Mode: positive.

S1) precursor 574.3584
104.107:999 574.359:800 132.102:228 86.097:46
Level 4: C29H51NO10 | [M+H]+. tR 488 s.
Assigned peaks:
86.097 C5H12N+
104.107 C5H14NO+
132.102 C6H14NO2+
574.359 precursor

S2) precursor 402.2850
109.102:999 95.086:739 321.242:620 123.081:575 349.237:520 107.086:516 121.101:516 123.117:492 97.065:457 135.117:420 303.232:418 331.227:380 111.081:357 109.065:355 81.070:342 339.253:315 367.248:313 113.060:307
C21H40NO6+; most likely C21H36O6 as [M+NH4]+. No structure assigned. Estimated probability 0.96. tR 558 s.
Assigned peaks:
81.070 C6H9+
95.086 C7H11+
97.065 C6H9O+
107.086 C8H11+
109.065 C7H9O+
109.102 C8H13+
111.081 C7H11O+
113.060 C6H9O2+
123.117 C9H15+
303.232 C20H31O2+
321.242 C20H33O3+
331.227 C21H31O3+
339.253 C20H35O4+
349.237 C21H33O4+
367.248 C21H35O5+

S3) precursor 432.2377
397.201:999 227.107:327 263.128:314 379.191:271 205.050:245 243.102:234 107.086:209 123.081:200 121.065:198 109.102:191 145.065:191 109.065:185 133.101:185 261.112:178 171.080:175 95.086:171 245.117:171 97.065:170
C24H34NO6+; most likely C24H30O6 as [M+NH4]+. No structure assigned. Estimated probability 0.92. tR 513 s.
Assigned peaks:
95.086 C7H11+
97.065 C6H9O+
107.086 C8H11+
109.065 C7H9O+
109.102 C8H13+
121.065 C8H9O+
145.065 C10H9O+
171.080 C12H11O+
205.050 C11H9O4+
227.107 C15H15O2+
243.102 C15H15O3+
245.117 C15H17O3+
263.128 C15H19O4+
379.191 C24H27O4+
397.201 C24H29O5+

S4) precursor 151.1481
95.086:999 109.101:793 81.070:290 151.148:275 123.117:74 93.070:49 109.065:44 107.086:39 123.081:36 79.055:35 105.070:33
Composition C11H19+; not identified further. Estimated probability 1.00. tR 462 s.
Assigned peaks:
81.070 C6H9+
93.070 C7H9+
95.086 C7H11+
109.101 C8H13+
123.117 C9H15+
151.148 precursor

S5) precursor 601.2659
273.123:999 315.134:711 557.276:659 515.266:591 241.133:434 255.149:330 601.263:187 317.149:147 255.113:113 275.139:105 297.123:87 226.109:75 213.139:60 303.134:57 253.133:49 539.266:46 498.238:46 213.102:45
C33H37N4O7+; most likely C33H36N4O7 as [M+H]+. No structure assigned. Class: Tetrapyrroles and derivatives. Estimated probability 0.98. tR 484 s.
Assigned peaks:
213.102 C13H13N2O+
213.139 C14H17N2+
241.133 C15H17N2O+
253.133 C16H17N2O+
255.113 C15H15N2O2+
255.149 C16H19N2O+
273.123 C15H17N2O3+
297.123 C17H17N2O3+
303.134 C16H19N2O4+
315.134 C17H19N2O4+
317.149 C17H21N2O4+
515.266 C30H35N4O4+
539.266 C32H35N4O4+
557.276 C32H37N4O5+
601.263 precursor

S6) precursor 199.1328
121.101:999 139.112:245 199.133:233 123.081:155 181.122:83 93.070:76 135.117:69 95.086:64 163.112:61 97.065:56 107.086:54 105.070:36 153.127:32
C11H19O3+; most likely C11H18O3 as [M+H]+. No structure assigned. Estimated probability 0.88. tR 357 s.
Assigned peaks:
93.070 C7H9+
95.086 C7H11+
97.065 C6H9O+
107.086 C8H11+
139.112 C9H15O+
163.112 C11H15O+
181.122 C11H17O2+
199.133 precursor

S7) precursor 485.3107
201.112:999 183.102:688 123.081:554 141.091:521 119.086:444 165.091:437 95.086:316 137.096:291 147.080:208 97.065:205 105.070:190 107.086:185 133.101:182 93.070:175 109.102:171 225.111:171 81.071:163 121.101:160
C26H45O8+; most likely C26H44O8 as [M+H]+. No structure assigned. Estimated probability 0.94. tR 493 s.
Assigned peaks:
81.071 C6H9+
93.070 C7H9+
95.086 C7H11+
97.065 C6H9O+
105.070 C8H9+
107.086 C8H11+
109.102 C8H13+
119.086 C9H11+
141.091 C8H13O2+
147.080 C10H11O+
165.091 C10H13O2+
183.102 C10H15O3+
201.112 C10H17O4+

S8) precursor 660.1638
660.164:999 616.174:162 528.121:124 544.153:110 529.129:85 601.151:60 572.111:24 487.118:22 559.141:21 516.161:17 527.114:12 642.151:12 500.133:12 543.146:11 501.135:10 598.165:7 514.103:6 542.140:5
Ion C34H23FN7O7+; neutral C34H22FN7O7, RDBE 27; structure open. tR 461 s.
Assigned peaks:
598.165 C33H21FN7O4+
601.151 C32H20FN7O5+•
616.174 C33H23FN7O5+
660.164 precursor

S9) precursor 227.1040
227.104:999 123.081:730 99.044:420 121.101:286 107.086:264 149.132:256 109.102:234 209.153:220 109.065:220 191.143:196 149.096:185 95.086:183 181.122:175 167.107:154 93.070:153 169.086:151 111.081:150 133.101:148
Composition C13H16NaO2+; not identified further. Another ion of the same compound would help confirm this. Estimated probability 0.98. tR 469 s.
Assigned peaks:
93.070 C7H9+
95.086 C7H11+
99.044 C5H7O2+
107.086 C8H11+
109.065 C7H9O+
109.102 C8H13+
111.081 C7H11O+
167.107 C10H15O2+
227.104 precursor

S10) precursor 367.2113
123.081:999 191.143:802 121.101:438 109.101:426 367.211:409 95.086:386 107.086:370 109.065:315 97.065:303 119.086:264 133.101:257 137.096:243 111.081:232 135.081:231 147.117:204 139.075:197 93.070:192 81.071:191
Best ion formula, uncertain: C20H31O6+. Estimated probability 0.82. tR 534 s.
Assigned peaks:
81.071 C6H9+
93.070 C7H9+
95.086 C7H11+
97.065 C6H9O+
107.086 C8H11+
109.065 C7H9O+
109.101 C8H13+
111.081 C7H11O+
119.086 C9H11+
139.075 C8H11O2+
147.117 C11H15+
191.143 C13H19O+
367.211 precursor

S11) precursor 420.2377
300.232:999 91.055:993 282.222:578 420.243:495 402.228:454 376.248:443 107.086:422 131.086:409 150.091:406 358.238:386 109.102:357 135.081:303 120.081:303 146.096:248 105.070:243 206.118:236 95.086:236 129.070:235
C23H34NO6+; most likely C23H33NO6 as [M+H]+. No structure assigned. Estimated probability 0.88. tR 339 s.
Assigned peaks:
91.055 C7H7+
95.086 C7H11+
105.070 C8H9+
107.086 C8H11+
109.102 C8H13+
120.081 C8H10N+
129.070 C10H9+
131.086 C10H11+
146.096 C10H12N+
150.091 C9H12NO+
206.118 C12H16NO2+
282.222 C20H28N+
300.232 C20H30NO+
358.238 C22H32NO3+
376.248 C22H34NO4+
402.228 C23H32NO5+
420.243 precursor

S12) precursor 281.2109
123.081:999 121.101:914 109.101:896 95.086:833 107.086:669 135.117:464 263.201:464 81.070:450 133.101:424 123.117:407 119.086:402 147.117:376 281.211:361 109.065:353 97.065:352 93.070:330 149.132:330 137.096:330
Level 3: related to the [M+H]+ ion of Walleminone, C=C1CC(O)C(O)C(C)C(=O)CC2C1CC2(C)C, with +C2H4 (+28.0313 Da). That gives C17H28O3 ([M+H]+). Treat the relationship as a lead only. tR 560 s.
Assigned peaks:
81.070 C6H9+
93.070 C7H9+
95.086 C7H11+
97.065 C6H9O+
107.086 C8H11+
109.065 C7H9O+
109.101 C8H13+
119.086 C9H11+
123.117 C9H15+
147.117 C11H15+
149.132 C11H17+
263.201 C17H27O2+
281.211 precursor

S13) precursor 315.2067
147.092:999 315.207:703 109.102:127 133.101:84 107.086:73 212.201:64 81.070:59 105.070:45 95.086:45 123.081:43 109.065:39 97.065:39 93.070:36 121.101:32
Composition C19H27N2O2+; not identified further. Estimated probability 0.96. tR 421 s.
Assigned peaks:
81.070 C6H9+
95.086 C7H11+
105.070 C8H9+
107.086 C8H11+
109.102 C8H13+
147.092 C9H11N2+
315.207 precursor

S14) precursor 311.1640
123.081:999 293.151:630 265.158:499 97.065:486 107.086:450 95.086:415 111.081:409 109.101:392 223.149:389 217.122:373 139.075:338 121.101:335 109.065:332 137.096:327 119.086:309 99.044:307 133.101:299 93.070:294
Composition C20H23O3+; not identified further. Estimated probability 0.99. tR 427 s.
Assigned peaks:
93.070 C7H9+
95.086 C7H11+
97.065 C6H9O+
99.044 C5H7O2+
107.086 C8H11+
109.065 C7H9O+
109.101 C8H13+
111.081 C7H11O+
119.086 C9H11+
139.075 C8H11O2+
217.122 C14H17O2+
223.149 C17H19+
265.158 C19H21O+

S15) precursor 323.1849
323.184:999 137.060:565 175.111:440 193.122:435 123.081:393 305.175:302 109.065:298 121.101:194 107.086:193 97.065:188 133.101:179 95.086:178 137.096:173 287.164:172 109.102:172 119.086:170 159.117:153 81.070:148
Composition C18H27O5+; not identified further. Estimated probability 0.98. tR 409 s.
Assigned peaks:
81.070 C6H9+
95.086 C7H11+
97.065 C6H9O+
107.086 C8H11+
109.065 C7H9O+
109.102 C8H13+
119.086 C9H11+
137.060 C8H9O2+
159.117 C12H15+
175.111 C12H15O+
193.122 C12H17O2+
287.164 C18H23O3+
305.175 C18H25O4+
323.184 precursor

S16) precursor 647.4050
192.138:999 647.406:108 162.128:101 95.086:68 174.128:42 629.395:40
Formula C32H51FN8O5 ([M+H]+), rings plus double bonds: 11. No structure assigned. tR 498 s.
Assigned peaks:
95.086 C7H11+
162.128 C11H16N+
174.128 C12H16N+
647.406 precursor

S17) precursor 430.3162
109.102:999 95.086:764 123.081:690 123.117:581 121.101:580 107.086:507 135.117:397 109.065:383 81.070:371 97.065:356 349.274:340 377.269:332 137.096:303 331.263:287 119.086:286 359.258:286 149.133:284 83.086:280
Composition C23H44NO6+; not identified further. Estimated probability 1.00. tR 585 s.
Assigned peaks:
81.070 C6H9+
83.086 C6H11+
95.086 C7H11+
97.065 C6H9O+
107.086 C8H11+
109.065 C7H9O+
109.102 C8H13+
119.086 C9H11+
123.117 C9H15+
149.133 C11H17+
349.274 C22H37O3+
359.258 C23H35O3+
377.269 C23H37O4+

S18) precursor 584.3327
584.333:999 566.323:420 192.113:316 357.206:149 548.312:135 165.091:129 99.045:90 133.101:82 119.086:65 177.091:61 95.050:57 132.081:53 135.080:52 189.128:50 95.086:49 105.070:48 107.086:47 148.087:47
Composition C32H46N3O7+; not identified further. Estimated probability 0.93. tR 485 s.
Assigned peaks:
95.050 C6H7O+
95.086 C7H11+
99.045 C5H7O2+
105.070 C8H9+
107.086 C8H11+
119.086 C9H11+
132.081 C9H10N+
148.087 C8H10N3+
165.091 C10H13O2+
177.091 C11H13O2+
189.128 C13H17O+
192.113 C10H14N3O+
357.206 C22H29O4+
548.312 C32H42N3O5+
566.323 C32H44N3O6+
584.333 precursor
Chance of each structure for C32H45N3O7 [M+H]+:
CCNC(CCC1=CCNC(N)=C1)COc1cc(C2CC(O)CC(CCc3ccc(O)c(OC)c3)O2)cc(OC)c1O (0.10)
other (0.90)

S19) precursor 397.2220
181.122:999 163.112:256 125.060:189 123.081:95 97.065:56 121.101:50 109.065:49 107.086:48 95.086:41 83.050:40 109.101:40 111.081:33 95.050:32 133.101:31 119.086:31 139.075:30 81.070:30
Best ion formula, uncertain: C21H33O7+. Estimated probability 0.77. tR 445 s.
Assigned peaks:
83.050 C5H7O+
95.086 C7H11+
97.065 C6H9O+
107.086 C8H11+
109.065 C7H9O+
109.101 C8H13+
125.060 C7H9O2+
163.112 C11H15O+
181.122 C11H17O2+

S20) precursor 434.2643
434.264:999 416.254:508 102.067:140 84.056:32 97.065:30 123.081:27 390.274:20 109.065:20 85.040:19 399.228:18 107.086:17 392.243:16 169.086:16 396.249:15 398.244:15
C23H36N3O5+; most likely C23H35N3O5 as [M+H]+. No structure assigned. Estimated probability 0.70. tR 389 s.
Assigned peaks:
84.056 C3H6N3+
97.065 C6H9O+
102.067 C3H8N3O+
416.254 C23H34N3O4+
434.264 precursor

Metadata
Source given for the study: environmental samples
Acquired on: Q Exactive
Material: seawater dissolved organic matter
Method: positive mode
Extract: PPL solid-phase extraction
Data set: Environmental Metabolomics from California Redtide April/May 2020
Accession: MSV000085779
